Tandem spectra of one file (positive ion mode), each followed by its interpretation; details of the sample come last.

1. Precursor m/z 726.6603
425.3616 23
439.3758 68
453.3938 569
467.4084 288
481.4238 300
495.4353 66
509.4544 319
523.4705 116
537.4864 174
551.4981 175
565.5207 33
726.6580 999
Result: triacylglycerol; TG 41:0; C44H84O6; [M+NH4]+. Sum composition; the individual chains are not resolved. RT 572 s.
Fragment ions: 726.6580 C44H88NO6+ precursor; 565.5207 C36H69O4+; 537.4864 C34H65O4+; 523.4705 C33H63O4+; 509.4544 C32H61O4+; 481.4238 C30H57O4+; 467.4084 C29H55O4+; 453.3938 C28H53O4+; 439.3758 C27H51O4+; 425.3616 C26H49O4+

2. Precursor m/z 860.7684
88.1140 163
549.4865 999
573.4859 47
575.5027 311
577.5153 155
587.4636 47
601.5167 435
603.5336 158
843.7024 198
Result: Ion formula C54H102NO6+; adduct and structure open. Class: Glycerolipids. RT 573 s.
Fragment ions: 603.5336 C39H71O4+; 601.5167 C39H69O4+; 577.5153 C37H69O4+; 575.5027 C37H67O4+; 573.4859 C37H65O4+; 549.4865 C35H65O4+

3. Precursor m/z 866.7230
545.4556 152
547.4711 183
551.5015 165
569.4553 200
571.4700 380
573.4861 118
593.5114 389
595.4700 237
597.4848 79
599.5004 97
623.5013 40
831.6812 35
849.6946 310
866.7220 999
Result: Level 3: TG 52:7 | C55H92O6 | [M+NH4]+. Sum composition; the individual chains are not resolved. RT 573 s.
Fragment ions: 866.7220 C55H96NO6+ precursor; 849.6946 C55H93O6+; 831.6812 C55H91O5+; 623.5013 C41H67O4+; 599.5004 C39H67O4+; 597.4848 C39H65O4+; 595.4700 C39H63O4+; 593.5114 C37H69O5+; 573.4861 C37H65O4+; 571.4700 C37H63O4+; 569.4553 C37H61O4+; 551.5015 C35H67O4+; 547.4711 C35H63O4+; 545.4556 C35H61O4+

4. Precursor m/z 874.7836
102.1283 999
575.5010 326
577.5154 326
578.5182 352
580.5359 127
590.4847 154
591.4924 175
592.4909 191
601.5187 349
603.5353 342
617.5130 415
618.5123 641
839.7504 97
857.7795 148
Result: Ion formula C55H104NO6+; adduct and structure open. Class: Glycerolipids. RT 573 s.
Fragment ions: 839.7504 C55H99O5+; 618.5123 C38H68NO5+; 617.5130 C39H69O5+; 603.5353 C39H71O4+; 601.5187 C39H69O4+; 592.4909 C36H66NO5+; 590.4847 C36H64NO5+; 580.5359 C36H70NO4+; 578.5182 C36H68NO4+; 577.5154 C37H69O4+; 575.5010 C37H67O4+

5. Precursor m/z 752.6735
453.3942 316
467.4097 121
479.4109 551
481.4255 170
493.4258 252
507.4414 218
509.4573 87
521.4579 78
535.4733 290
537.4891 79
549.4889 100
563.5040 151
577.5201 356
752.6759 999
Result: Lipid: TG 43:1 (C46H86O6, [M+NH4]+). RT 575 s.
Fragment ions: 752.6759 C46H90NO6+ precursor; 577.5201 C37H69O4+; 563.5040 C36H67O4+; 549.4889 C35H65O4+; 537.4891 C34H65O4+; 535.4733 C34H63O4+; 521.4579 C33H61O4+; 509.4573 C32H61O4+; 507.4414 C32H59O4+; 493.4258 C31H57O4+; 481.4255 C30H57O4+; 479.4109 C30H55O4+; 467.4097 C29H55O4+; 453.3942 C28H53O4+

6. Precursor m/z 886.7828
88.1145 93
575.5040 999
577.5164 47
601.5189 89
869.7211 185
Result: triacylglycerol; TG 53:4; C56H100O6; [M+NH4]+. RT 576 s.
Fragment ions: 601.5189 C39H69O4+; 577.5164 C37H69O4+; 575.5040 C37H67O4+

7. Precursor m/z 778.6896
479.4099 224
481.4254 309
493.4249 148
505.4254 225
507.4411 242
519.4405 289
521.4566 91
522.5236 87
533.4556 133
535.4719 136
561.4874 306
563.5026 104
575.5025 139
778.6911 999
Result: Ion formula C48H92NO6+; adduct and structure open. Class: Glycerolipids. RT 577 s.
Fragment ions: 778.6911 C48H92NO6+ precursor; 575.5025 C37H67O4+; 563.5026 C36H67O4+; 561.4874 C36H65O4+; 535.4719 C34H63O4+; 533.4556 C34H61O4+; 522.5236 C34H68NO2+; 521.4566 C33H61O4+; 519.4405 C33H59O4+; 507.4411 C32H59O4+; 505.4254 C32H57O4+; 493.4249 C31H57O4+; 481.4254 C30H57O4+; 479.4099 C30H55O4+

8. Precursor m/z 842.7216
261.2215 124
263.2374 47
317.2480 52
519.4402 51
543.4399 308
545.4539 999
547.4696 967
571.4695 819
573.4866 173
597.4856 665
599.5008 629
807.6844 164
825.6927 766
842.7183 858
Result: triacylglycerol; TG 50:5; C53H92O6; [M+NH4]+. RT 578 s.
Fragment ions: 842.7183 C53H96NO6+ precursor; 825.6927 C53H93O6+; 807.6844 C53H91O5+; 599.5008 C39H67O4+; 597.4856 C39H65O4+; 573.4866 C37H65O4+; 571.4695 C37H63O4+; 547.4696 C35H63O4+; 545.4539 C35H61O4+; 543.4399 C35H59O4+; 519.4402 C33H59O4+; 317.2480 C21H33O2+; 263.2374 C18H31O+; 261.2215 C18H29O+

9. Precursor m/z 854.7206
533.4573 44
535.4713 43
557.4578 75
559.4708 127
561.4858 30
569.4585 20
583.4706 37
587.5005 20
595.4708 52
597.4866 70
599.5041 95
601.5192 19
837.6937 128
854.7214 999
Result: Lipid: TG 51:6 (C54H92O6, [M+NH4]+). RT 579 s.
Fragment ions: 854.7214 C54H96NO6+ precursor; 837.6937 C54H93O6+; 601.5192 C39H69O4+; 599.5041 C39H67O4+; 597.4866 C39H65O4+; 595.4708 C39H63O4+; 587.5005 C38H67O4+; 583.4706 C38H63O4+; 569.4585 C37H61O4+; 561.4858 C36H65O4+; 559.4708 C36H63O4+; 557.4578 C36H61O4+; 535.4713 C34H63O4+; 533.4573 C34H61O4+

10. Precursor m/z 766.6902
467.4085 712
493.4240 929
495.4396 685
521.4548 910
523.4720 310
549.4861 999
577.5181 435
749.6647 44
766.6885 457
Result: triacylglycerol; TG 44:1; C47H88O6; [M+NH4]+. Sum composition; the individual chains are not resolved. RT 580 s.
Fragment ions: 766.6885 C47H92NO6+ precursor; 749.6647 C47H89O6+; 577.5181 C37H69O4+; 549.4861 C35H65O4+; 523.4720 C33H63O4+; 521.4548 C33H61O4+; 495.4396 C31H59O4+; 493.4240 C31H57O4+; 467.4085 C29H55O4+

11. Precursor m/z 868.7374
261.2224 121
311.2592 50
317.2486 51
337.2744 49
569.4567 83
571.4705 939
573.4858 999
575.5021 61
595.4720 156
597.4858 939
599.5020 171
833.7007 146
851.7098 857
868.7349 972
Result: Level 3: TG 52:6 | C55H94O6 | [M+NH4]+. RT 580 s.
Fragment ions: 868.7349 C55H98NO6+ precursor; 851.7098 C55H95O6+; 833.7007 C55H93O5+; 599.5020 C39H67O4+; 597.4858 C39H65O4+; 595.4720 C39H63O4+; 575.5021 C37H67O4+; 573.4858 C37H65O4+; 571.4705 C37H63O4+; 569.4567 C37H61O4+; 337.2744 C21H37O3+; 317.2486 C21H33O2+; 311.2592 C19H35O3+; 261.2224 C18H29O+

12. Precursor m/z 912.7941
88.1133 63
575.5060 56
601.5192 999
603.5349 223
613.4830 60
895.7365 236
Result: Ion C58H106NO6+, likely [M+NH4]+ of C58H102O6; structure open. Class: Glycerolipids. RT 581 s.
Fragment ions: 613.4830 C39H65O5+; 603.5349 C39H71O4+; 601.5192 C39H69O4+; 575.5060 C37H67O4+

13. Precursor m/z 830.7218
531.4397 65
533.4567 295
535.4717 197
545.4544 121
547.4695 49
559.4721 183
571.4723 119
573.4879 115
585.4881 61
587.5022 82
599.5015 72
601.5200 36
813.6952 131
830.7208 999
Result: [M+NH4]+ of TG 49:4, C52H92O6 (rule-based lipid annotation). RT 583 s.
Fragment ions: 830.7208 C52H96NO6+ precursor; 813.6952 C52H93O6+; 601.5200 C39H69O4+; 599.5015 C39H67O4+; 587.5022 C38H67O4+; 585.4881 C38H65O4+; 573.4879 C37H65O4+; 571.4723 C37H63O4+; 559.4721 C36H63O4+; 547.4695 C35H63O4+; 545.4544 C35H61O4+; 535.4717 C34H63O4+; 533.4567 C34H61O4+; 531.4397 C34H59O4+

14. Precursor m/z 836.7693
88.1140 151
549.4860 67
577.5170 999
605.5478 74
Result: Ion formula C52H102NO6+; adduct and structure open. Class: Glycerolipids. RT 583 s.
Fragment ions: 605.5478 C39H73O4+; 577.5170 C37H69O4+; 549.4860 C35H65O4+

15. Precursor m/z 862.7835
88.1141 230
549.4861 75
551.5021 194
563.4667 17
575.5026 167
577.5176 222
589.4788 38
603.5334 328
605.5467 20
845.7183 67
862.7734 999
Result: Ion formula C54H104NO6+; adduct and structure open. Class: Glycerolipids. RT 586 s.
Fragment ions: 605.5467 C39H73O4+; 603.5334 C39H71O4+; 577.5176 C37H69O4+; 575.5026 C37H67O4+; 563.4667 C35H63O5+; 551.5021 C35H67O4+; 549.4861 C35H65O4+

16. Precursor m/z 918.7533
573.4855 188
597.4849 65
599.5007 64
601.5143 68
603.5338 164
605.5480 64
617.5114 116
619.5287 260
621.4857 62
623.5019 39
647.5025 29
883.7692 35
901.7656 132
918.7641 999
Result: [M+NH4]+ of TG 56:9, C59H96O6 (rule-based lipid annotation). RT 587 s.
Fragment ions: 918.7641 C59H100NO6+ precursor; 647.5025 C43H67O4+; 623.5019 C41H67O4+; 621.4857 C41H65O4+; 619.5287 C39H71O5+; 617.5114 C39H69O5+; 605.5480 C39H73O4+; 603.5338 C39H71O4+; 599.5007 C39H67O4+; 597.4849 C39H65O4+; 573.4855 C37H65O4+

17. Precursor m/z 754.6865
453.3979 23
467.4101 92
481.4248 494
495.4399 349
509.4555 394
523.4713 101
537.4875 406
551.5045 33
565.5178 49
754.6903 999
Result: [M+NH4]+ of TG 43:0, C46H88O6 (rule-based lipid annotation). RT 587 s.
Fragment ions: 754.6903 C46H92NO6+ precursor; 565.5178 C36H69O4+; 551.5045 C35H67O4+; 537.4875 C34H65O4+; 523.4713 C33H63O4+; 509.4555 C32H61O4+; 495.4399 C31H59O4+; 481.4248 C30H57O4+; 467.4101 C29H55O4+; 453.3979 C28H53O4+

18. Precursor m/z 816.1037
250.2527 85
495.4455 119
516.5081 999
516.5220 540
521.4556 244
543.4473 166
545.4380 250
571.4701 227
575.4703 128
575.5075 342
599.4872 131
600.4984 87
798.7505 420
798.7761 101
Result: Not annotated. RT 588 s.

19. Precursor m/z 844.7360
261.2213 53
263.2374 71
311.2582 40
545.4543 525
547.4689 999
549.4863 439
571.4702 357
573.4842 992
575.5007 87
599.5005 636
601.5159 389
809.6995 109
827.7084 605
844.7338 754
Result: Level 3: TG 50:4 | C53H94O6 | [M+NH4]+. RT 588 s.
Fragment ions: 844.7338 C53H98NO6+ precursor; 827.7084 C53H95O6+; 809.6995 C53H93O5+; 601.5159 C39H69O4+; 599.5005 C39H67O4+; 575.5007 C37H67O4+; 573.4842 C37H65O4+; 571.4702 C37H63O4+; 549.4863 C35H65O4+; 547.4689 C35H63O4+; 545.4543 C35H61O4+; 311.2582 C19H35O3+; 263.2374 C18H31O+; 261.2213 C18H29O+

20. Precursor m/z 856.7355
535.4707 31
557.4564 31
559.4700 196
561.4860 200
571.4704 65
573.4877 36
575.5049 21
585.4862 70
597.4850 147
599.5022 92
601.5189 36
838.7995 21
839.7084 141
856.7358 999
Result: Lipid: TG 51:5 (C54H94O6, [M+NH4]+). RT 589 s.
Fragment ions: 856.7358 C54H98NO6+ precursor; 839.7084 C54H95O6+; 601.5189 C39H69O4+; 599.5022 C39H67O4+; 597.4850 C39H65O4+; 585.4862 C38H65O4+; 575.5049 C37H67O4+; 573.4877 C37H65O4+; 571.4704 C37H63O4+; 561.4860 C36H65O4+; 559.4700 C36H63O4+; 557.4564 C36H61O4+; 535.4707 C34H63O4+

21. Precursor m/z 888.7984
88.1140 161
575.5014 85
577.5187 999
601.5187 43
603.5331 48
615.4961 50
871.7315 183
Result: Ion C56H106NO6+, likely [M+NH4]+ of C56H102O6; structure open. RT 589 s.
Fragment ions: 603.5331 C39H71O4+; 601.5187 C39H69O4+; 577.5187 C37H69O4+; 575.5014 C37H67O4+

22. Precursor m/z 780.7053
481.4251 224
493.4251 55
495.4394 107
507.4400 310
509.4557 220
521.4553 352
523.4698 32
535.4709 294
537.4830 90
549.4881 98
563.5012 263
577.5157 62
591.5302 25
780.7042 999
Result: Level 3: TG 45:1 | C48H90O6 | [M+NH4]+. RT 590 s.
Fragment ions: 780.7042 C48H94NO6+ precursor; 577.5157 C37H69O4+; 563.5012 C36H67O4+; 549.4881 C35H65O4+; 535.4709 C34H63O4+; 523.4698 C33H63O4+; 521.4553 C33H61O4+; 509.4557 C32H61O4+; 507.4400 C32H59O4+; 495.4394 C31H59O4+; 493.4251 C31H57O4+; 481.4251 C30H57O4+

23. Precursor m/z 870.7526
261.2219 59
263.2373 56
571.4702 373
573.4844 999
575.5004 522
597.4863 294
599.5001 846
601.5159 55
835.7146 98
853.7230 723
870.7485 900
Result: triacylglycerol; TG 52:5; C55H96O6; [M+NH4]+. RT 591 s.
Fragment ions: 870.7485 C55H100NO6+ precursor; 853.7230 C55H97O6+; 835.7146 C55H95O5+; 601.5159 C39H69O4+; 599.5001 C39H67O4+; 597.4863 C39H65O4+; 575.5004 C37H67O4+; 573.4844 C37H65O4+; 571.4702 C37H63O4+; 263.2373 C18H31O+; 261.2219 C18H29O+

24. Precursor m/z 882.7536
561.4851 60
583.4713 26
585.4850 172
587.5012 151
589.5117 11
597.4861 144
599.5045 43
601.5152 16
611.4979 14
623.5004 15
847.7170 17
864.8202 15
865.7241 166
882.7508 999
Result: Lipid: TG 53:6 (C56H96O6, [M+NH4]+). Sum composition; the individual chains are not resolved. RT 591 s.
Fragment ions: 882.7508 C56H100NO6+ precursor; 865.7241 C56H97O6+; 847.7170 C56H95O5+; 623.5004 C41H67O4+; 601.5152 C39H69O4+; 599.5045 C39H67O4+; 597.4861 C39H65O4+; 587.5012 C38H67O4+; 585.4850 C38H65O4+; 583.4713 C38H63O4+; 561.4851 C36H65O4+

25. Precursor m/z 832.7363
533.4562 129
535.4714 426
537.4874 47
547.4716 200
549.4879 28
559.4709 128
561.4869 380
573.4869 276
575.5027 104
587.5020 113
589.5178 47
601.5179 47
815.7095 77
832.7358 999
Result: Lipid: TG 49:3 (C52H94O6, [M+NH4]+). RT 595 s.
Fragment ions: 832.7358 C52H98NO6+ precursor; 815.7095 C52H95O6+; 601.5179 C39H69O4+; 589.5178 C38H69O4+; 587.5020 C38H67O4+; 575.5027 C37H67O4+; 573.4869 C37H65O4+; 561.4869 C36H65O4+; 559.4709 C36H63O4+; 549.4879 C35H65O4+; 547.4716 C35H63O4+; 537.4874 C34H65O4+; 535.4714 C34H63O4+; 533.4562 C34H61O4+

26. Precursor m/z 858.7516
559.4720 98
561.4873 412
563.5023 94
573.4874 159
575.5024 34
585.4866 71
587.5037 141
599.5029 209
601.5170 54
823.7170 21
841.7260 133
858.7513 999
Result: Lipid: TG 51:4 (C54H96O6, [M+NH4]+). RT 598 s.
Fragment ions: 858.7513 C54H100NO6+ precursor; 841.7260 C54H97O6+; 823.7170 C54H95O5+; 601.5170 C39H69O4+; 599.5029 C39H67O4+; 587.5037 C38H67O4+; 585.4866 C38H65O4+; 575.5024 C37H67O4+; 573.4874 C37H65O4+; 563.5023 C36H67O4+; 561.4873 C36H65O4+; 559.4720 C36H63O4+

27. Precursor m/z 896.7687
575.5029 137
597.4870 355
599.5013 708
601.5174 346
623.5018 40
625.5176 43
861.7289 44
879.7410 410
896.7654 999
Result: Lipid: TG 54:6 (C57H98O6, [M+NH4]+). RT 599 s.
Fragment ions: 896.7654 C57H102NO6+ precursor; 879.7410 C57H99O6+; 861.7289 C57H97O5+; 625.5176 C41H69O4+; 623.5018 C41H67O4+; 601.5174 C39H69O4+; 599.5013 C39H67O4+; 597.4870 C39H65O4+; 575.5029 C37H67O4+

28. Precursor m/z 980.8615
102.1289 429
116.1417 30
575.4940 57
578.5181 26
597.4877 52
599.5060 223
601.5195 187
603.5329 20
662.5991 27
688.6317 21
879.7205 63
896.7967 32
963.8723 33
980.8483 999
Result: Ion formula C63H114NO6+; adduct and structure open. Class: Glycerolipids. RT 600 s.
Fragment ions: 688.6317 C44H82NO4+; 603.5329 C39H71O4+; 601.5195 C39H69O4+; 599.5060 C39H67O4+; 597.4877 C39H65O4+; 578.5181 C36H68NO4+

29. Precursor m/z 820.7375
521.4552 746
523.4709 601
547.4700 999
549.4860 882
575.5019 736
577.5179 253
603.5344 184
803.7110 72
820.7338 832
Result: triacylglycerol; TG 48:2; C51H94O6; [M+NH4]+. RT 601 s.
Fragment ions: 820.7338 C51H98NO6+ precursor; 803.7110 C51H95O6+; 603.5344 C39H71O4+; 577.5179 C37H69O4+; 575.5019 C37H67O4+; 549.4860 C35H65O4+; 547.4700 C35H63O4+; 523.4709 C33H63O4+; 521.4552 C33H61O4+

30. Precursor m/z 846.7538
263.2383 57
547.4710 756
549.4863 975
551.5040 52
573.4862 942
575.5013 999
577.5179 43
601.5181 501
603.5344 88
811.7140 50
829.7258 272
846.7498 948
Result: [M+NH4]+ of TG 50:3, C53H96O6 (rule-based lipid annotation). Only the total of carbons and double bonds is known. RT 603 s.
Fragment ions: 846.7498 C53H100NO6+ precursor; 829.7258 C53H97O6+; 811.7140 C53H95O5+; 603.5344 C39H71O4+; 601.5181 C39H69O4+; 577.5179 C37H69O4+; 575.5013 C37H67O4+; 573.4862 C37H65O4+; 551.5040 C35H67O4+; 549.4863 C35H65O4+; 547.4710 C35H63O4+; 263.2383 C18H31O+

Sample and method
Source: Homo sapiens
This injection: method: positive ion mode; time: 7 days; material: white adipose tissue; dose: 1 uM
Dataset: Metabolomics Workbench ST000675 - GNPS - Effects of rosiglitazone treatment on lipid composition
